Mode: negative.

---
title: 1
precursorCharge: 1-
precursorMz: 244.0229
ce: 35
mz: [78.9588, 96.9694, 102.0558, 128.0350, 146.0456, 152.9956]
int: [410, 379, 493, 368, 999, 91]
annotation: ["O3P-", "H2O4P-", "C4H8NO2-", "C5H6NO3-", "C5H8NO4- (H3PO4 lost)", "C3H6O5P- (C2H5NO3 lost)"]
Best ion formula, uncertain: C5H11NO8P-. Likely class: Carboxylic acids and derivatives. (p = 0.72). RT 0.8 min.

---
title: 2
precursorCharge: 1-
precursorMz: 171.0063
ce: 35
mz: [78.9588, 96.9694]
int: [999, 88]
annotation: ["O3P- (C3H8O3 lost)", "H2O4P- (C3H6O2 lost)"]
C3H8O6P-; most likely C3H9O6P as [M-H]-. No structure assigned. (p = 0.98). RT 0.8 min.
Candidates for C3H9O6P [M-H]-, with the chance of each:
- Glycerol 2-phosphate, O=P(O)(O)OC(CO)CO (30%)
- Glycerol 3-phosphate, O=P(O)(O)OCC(O)CO (17%)
- 1,1-dihydroxypropan-2-yl dihydrogen phosphate, CC(OP(=O)(O)O)C(O)O (5%)
- other (48%)

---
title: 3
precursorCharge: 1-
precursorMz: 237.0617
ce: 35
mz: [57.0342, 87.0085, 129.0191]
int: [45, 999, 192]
annotation: ["C3H5O-", "C3H3O3-", "C5H5O4-"]
Composition C8H13O8-; not identified further. (p = 1.00). RT 0.8 min.

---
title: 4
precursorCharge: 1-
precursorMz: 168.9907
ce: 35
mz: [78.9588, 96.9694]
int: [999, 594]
annotation: ["O3P- (C3H6O3 lost)", "H2O4P- (C3H4O2 lost)"]
C3H6O6P-; most likely C3H7O6P as [M-H]-. No structure assigned. (p = 1.00). RT 0.8 min.
Candidates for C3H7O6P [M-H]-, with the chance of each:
- Glyceraldehyde 3-phosphate, O=CC(O)COP(=O)(O)O (36%)
- other (64%)

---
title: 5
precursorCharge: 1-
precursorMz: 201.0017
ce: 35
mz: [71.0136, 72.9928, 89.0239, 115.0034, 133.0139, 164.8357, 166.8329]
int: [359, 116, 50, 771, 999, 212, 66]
annotation: ["C3H3O2-", "C2HO3-", "C3H5O3-", "C4H3O4- (CH3NaO3 lost)", "C4H5O5- (CHNaO2 lost)", null, null]
Composition C5H6NaO7-; not identified further. This ion alone may not settle the call. (p = 0.98). RT 1.0 min.

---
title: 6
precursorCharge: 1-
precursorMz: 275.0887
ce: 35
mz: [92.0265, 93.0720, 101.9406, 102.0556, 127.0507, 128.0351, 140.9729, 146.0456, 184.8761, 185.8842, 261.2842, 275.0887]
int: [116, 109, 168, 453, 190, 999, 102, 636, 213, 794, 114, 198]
annotation: ["C6H4O-•", null, null, "C4H8NO2-", "C5H7N2O2-", "C5H6NO3-", null, "C5H8NO4-", null, null, null, "C10H15N2O7- (precursor)"]
Composition C10H15N2O7-; not identified further. Likely class: Carboxylic acids and derivatives. (p = 1.00). RT 1.1 min.

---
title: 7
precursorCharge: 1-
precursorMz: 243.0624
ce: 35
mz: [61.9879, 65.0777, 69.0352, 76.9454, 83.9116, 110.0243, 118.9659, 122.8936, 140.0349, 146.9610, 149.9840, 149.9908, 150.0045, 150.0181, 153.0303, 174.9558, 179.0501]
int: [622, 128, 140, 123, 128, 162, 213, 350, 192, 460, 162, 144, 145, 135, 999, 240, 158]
annotation: [null, null, "C4H5O-", null, null, "C5H4NO2-", null, null, "C6H6NO3-", null, null, null, "C3H4NO6- (C6H7N lost)", null, "C6H5N2O3- (C3H6O3 lost)", null, null]
Composition C9H11N2O6-; not identified further. (p = 1.00). RT 1.2 min.

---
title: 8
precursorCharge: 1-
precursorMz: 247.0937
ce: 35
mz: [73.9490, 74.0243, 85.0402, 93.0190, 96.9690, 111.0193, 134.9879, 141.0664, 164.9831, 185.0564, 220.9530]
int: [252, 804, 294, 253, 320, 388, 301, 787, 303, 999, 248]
annotation: [null, "C2H4NO2-", "C3H5N2O-", "C2H5O4-", null, "C4H3N2O2-", null, "C6H9N2O2-", null, "C7H9N2O4- (C2H6O2 lost)", null]
C9H15N2O6-; most likely C9H16N2O6 as [M-H]-. No structure assigned. Likely class: Carboxylic acids and derivatives. (p = 0.91). RT 1.2 min.
Candidates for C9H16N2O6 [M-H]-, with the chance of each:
- gamma-glutamylthreonine, CC(O)C(NC(=O)CCC(N)C(=O)O)C(=O)O (17%)
- Glu-Thr, CC(O)C(NC(=O)C(N)CCC(=O)O)C(=O)O (16%)
- other (67%)

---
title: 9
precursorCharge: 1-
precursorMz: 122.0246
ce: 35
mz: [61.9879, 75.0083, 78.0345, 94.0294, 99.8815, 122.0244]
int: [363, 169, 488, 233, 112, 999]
annotation: [null, null, "C5H4N- (CO2 lost)", "C5H4NO- (CO lost)", null, "C6H4NO2- (precursor)"]
Composition C6H4NO2-; not identified further. (p = 1.00). RT 1.4 min.

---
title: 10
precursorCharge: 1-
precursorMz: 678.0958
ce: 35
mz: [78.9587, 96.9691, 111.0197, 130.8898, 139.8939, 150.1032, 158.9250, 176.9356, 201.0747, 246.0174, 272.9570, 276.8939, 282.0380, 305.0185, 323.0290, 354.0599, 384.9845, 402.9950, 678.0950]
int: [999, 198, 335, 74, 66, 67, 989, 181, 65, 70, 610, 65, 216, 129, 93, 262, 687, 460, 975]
annotation: ["O3P-", "H2O4P-", "C4H3N2O2-", null, null, "C8H12N3-", null, null, null, "C8H9NO6P-", null, null, "C8H13NO8P-", null, null, "C11H17NO10P-", null, null, "C20H30N3O19P2- (precursor)"]
C20H30N3O19P2-; most likely C20H31N3O19P2 as [M-H]-. No structure assigned. Likely class: Pyrimidine nucleotides. (p = 0.99). RT 1.4 min.
Candidates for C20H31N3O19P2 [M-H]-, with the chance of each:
- UDP-N-acetylmuramic acid, CC(=O)NC1C(OP(=O)(O)OP(=O)(O)OCC2OC(n3ccc(=O)[nH]c3=O)C(O)C2O)OC(CO)C(O)C1OC(C)C(=O)O (53%)
- CC(=O)NC1C(OP(=O)(O)OP(=O)(O)OCC2OC(n3ccc(=O)[nH]c3=O)C(O)C2O)OC(CO)C(O)C1OC(=O)CCO (7%)
- other (40%)

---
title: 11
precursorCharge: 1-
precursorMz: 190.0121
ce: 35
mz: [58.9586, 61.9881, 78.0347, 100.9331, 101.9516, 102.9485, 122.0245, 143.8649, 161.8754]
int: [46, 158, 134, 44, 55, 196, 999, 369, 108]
annotation: [null, null, "C5H4N-", null, null, null, "C6H4NO2- (CHNaO2 lost)", null, null]
Composition C7H5NNaO4-; not identified further. This ion alone may not settle the call. (p = 0.98). RT 1.4 min.

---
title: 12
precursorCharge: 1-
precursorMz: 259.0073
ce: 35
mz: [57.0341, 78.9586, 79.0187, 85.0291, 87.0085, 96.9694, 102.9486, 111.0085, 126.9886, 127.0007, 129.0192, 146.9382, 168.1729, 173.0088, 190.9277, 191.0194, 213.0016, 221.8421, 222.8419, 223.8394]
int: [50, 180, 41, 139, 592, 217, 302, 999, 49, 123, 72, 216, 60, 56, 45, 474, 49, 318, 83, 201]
annotation: ["C3H5O-", null, "C5H3O-", "C4H5O2-", "C3H3O3-", null, null, "C5H3O3-", "CH3O7-", "C3H4NaO4-", "C5H5O4-", null, null, "C6H5O6- (CH3NaO3 lost)", null, "C6H7O7- (CHNaO2 lost)", "C6H6NaO7- (CH2O2 lost)", null, null, null]
Composition C7H8NaO9-; not identified further. Likely class: Carboxylic acids and derivatives. This ion alone may not settle the call. (p = 0.98). RT 1.6 min.

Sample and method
Organism or sample type: Vibrio cholerae
Mass spectrometer: Thermo Fusion Orbitrap
Material: bacterial cells
Strain: N16961 background
Method: rp neg
This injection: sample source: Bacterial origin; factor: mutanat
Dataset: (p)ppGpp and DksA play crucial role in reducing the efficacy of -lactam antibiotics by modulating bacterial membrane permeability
